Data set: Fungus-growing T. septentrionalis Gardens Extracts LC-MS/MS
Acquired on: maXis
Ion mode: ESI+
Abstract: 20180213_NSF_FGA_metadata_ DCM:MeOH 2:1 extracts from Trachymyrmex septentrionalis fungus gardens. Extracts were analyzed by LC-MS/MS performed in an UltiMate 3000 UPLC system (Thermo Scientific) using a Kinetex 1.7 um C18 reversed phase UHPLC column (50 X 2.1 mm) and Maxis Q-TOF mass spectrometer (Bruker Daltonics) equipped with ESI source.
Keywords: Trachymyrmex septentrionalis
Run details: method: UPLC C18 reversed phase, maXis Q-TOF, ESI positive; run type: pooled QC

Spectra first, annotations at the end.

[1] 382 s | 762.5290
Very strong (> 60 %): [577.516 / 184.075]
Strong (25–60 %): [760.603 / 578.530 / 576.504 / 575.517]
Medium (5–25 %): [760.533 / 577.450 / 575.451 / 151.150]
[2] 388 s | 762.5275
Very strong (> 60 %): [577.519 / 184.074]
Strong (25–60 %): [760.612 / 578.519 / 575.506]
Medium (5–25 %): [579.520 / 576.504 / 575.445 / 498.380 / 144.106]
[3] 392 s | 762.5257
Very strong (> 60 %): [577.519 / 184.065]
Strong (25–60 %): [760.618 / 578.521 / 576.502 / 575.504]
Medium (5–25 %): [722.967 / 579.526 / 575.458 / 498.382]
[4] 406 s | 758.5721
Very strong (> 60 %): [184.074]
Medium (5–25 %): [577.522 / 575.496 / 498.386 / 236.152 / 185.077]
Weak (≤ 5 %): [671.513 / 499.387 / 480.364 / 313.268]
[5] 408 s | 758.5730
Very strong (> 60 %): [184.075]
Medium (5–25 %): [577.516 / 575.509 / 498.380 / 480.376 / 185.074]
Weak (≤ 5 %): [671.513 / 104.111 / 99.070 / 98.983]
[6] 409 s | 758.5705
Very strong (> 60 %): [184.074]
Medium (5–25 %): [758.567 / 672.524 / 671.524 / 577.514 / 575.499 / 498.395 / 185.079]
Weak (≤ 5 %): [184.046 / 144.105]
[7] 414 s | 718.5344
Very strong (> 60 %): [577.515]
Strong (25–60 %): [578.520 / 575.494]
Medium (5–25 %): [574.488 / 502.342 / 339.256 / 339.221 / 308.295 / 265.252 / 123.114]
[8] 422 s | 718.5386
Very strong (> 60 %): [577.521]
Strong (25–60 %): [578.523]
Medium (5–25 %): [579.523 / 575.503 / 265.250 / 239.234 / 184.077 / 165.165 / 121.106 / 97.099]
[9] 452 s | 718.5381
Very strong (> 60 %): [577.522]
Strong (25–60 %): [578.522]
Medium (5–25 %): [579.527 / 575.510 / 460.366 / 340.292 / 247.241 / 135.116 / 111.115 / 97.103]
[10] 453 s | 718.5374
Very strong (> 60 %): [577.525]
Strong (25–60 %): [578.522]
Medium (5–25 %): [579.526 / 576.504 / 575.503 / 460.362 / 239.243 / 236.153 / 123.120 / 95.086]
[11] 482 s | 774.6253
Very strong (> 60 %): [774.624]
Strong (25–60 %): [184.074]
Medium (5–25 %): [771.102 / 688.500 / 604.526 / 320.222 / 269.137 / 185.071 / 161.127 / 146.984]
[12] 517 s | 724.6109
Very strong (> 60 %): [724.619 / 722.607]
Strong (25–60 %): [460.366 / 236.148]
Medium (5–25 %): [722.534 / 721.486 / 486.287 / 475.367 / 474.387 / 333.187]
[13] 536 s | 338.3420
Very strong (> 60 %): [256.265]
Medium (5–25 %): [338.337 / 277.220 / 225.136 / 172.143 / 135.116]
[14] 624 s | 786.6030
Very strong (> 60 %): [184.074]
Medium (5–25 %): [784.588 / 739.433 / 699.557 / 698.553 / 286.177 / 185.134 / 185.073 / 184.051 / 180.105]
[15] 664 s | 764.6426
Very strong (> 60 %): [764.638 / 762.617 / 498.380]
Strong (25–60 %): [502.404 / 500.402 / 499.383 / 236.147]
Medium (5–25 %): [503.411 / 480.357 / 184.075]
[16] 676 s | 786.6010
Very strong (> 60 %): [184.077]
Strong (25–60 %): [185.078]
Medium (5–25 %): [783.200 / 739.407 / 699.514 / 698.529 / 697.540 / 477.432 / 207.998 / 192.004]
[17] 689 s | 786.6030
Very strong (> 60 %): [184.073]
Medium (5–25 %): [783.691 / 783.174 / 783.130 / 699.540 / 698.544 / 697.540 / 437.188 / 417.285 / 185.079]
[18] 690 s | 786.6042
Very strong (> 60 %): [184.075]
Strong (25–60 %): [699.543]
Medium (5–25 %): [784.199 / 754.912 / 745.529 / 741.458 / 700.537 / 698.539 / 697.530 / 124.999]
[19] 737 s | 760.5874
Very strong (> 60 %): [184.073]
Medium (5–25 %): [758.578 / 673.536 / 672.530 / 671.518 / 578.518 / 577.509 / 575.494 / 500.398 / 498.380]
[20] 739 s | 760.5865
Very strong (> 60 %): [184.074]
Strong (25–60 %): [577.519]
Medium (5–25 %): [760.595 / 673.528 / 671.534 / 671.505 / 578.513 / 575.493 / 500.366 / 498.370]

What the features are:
1 (762.5290): Level 3: PS 34:1 | C40H76NO10P | [M+H]+.
Fragment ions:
  575.517: C34H72O4P+
  578.530: C33H73NO4P+
2 (762.5275): PS 34:1, C40H76NO10P, [M+H]+; phosphatidylserine by its class-specific fragments.
Fragment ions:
  498.380: C28H52NO6+
  575.445: C32H64O6P+
  575.506: C37H67O4+
  577.519: C37H69O4+
3 (762.5257): Level 3: PS 34:1 | C40H76NO10P | [M+H]+.
Fragment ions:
  498.382: C28H52NO6+
  575.458: C35H61NO5+•
  575.504: C37H67O4+
  576.502: C36H66NO4+
  577.519: C37H69O4+
4 (758.5721): PC 34:2, C42H80NO8P, [M+H]+; phosphatidylcholine by its class-specific fragments.
Fragment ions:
  184.074: C5H15NO4P+
  577.522: C37H69O4+
5 (758.5730): phosphatidylcholine; PC 34:2; C42H80NO8P; [M+H]+.
Fragment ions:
  184.075: C12H10NO+
6 (758.5705): Lipid: PC 34:2 (C42H80NO8P, [M+H]+).
Fragment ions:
  184.074: C5H15NO4P+
  498.395: C25H57NO6P+
  758.567: C42H81NO8P+ (precursor)
7 (718.5344): [M+H]+ of PE 34:1, C39H76NO8P (rule-based lipid annotation).
Fragment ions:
  265.252: C18H33O+
  308.295: C20H38NO+
8 (718.5386): The ion is C39H77NO8P+.
Fragment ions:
  165.165: C12H21+
  184.077: C12H10NO+
  575.503: C37H67O4+
  577.521: C37H69O4+
9 (718.5381): Fragments are those of a phosphatidylethanolamine. Mass fits PE 34:1, C39H76NO8P, as [M+H]+.
Fragment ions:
  135.116: C10H15+
  247.241: C18H31+
  577.522: C37H69O4+
10 (718.5374): [M+H]+ of PE 34:1, C39H76NO8P (rule-based lipid annotation).
Fragment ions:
  95.086: C7H11+
  575.503: C37H67O4+
11 (774.6253): Unknown.
12 (724.6109): DGTS or DGTA betaine lipid; DGTS 33:1; C43H81NO7; [M+H]+.
Fragment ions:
  236.148: C10H22NO5+
  460.366: C25H50NO6+
  475.367: C26H51O7+
13 (338.3420): The ion is C22H44NO+.
Fragment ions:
  135.116: C10H15+
  256.265: C16H34NO+ (loss of C6H10)
Ranked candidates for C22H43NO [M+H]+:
  N-cyclohexylhexadecanamide, CCCCCCCCCCCCCCCC(=O)NC1CCCCC1 (0.18)
  other (0.82)
14 (786.6030): PC 36:2, C44H84NO8P, [M+H]+; phosphatidylcholine by its class-specific fragments.
Fragment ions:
  286.177: C11H29NO5P+
15 (764.6426): DGTS or DGTA betaine lipid; DGTS 36:2; C46H85NO7; [M+H]+.
Fragment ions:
  498.380: C28H52NO6+
  502.404: C32H54O4+•
  503.411: C32H55O4+
  764.638: C46H86NO7+ (precursor)
16 (786.6010): The ion is C44H85NO8P+.
Fragment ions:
  184.077: C12H10NO+
  477.432: C31H57O3+
  697.540: C40H76NO6P+•
  698.529: C43H73NO4P+ (loss of CH12O4)
17 (786.6030): PC 36:2, C44H84NO8P, [M+H]+; phosphatidylcholine by its class-specific fragments.
Fragment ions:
  184.073: C5H15NO4P+
  698.544: C40H77NO6P+ (loss of C4H8O2)
18 (786.6042): phosphatidylcholine; PC 36:2; C44H84NO8P; [M+H]+. Sum composition; the individual chains are not resolved.
Fragment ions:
  124.999: C2H6O4P+
  697.530: C44H74O4P+ (loss of H11NO4)
19 (760.5874): Fragments are those of a phosphatidylcholine. Mass fits PC 34:1, C42H82NO8P, as [M+H]+.
Fragment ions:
  184.073: C5H15NO4P+
  575.494: C36H65NO4+•
  671.518: C42H72O4P+ (loss of H11NO4)
  672.530: C38H75NO6P+ (loss of C4H8O2)
20 (760.5865): PC 34:1, C42H82NO8P, [M+H]+; phosphatidylcholine by its class-specific fragments.
Fragment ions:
  184.074: C5H15NO4P+
  498.370: C28H53NO4P+
  577.519: C37H69O4+
  578.513: C36H68NO4+
  671.505: C38H72O7P+ (loss of C4H11NO)
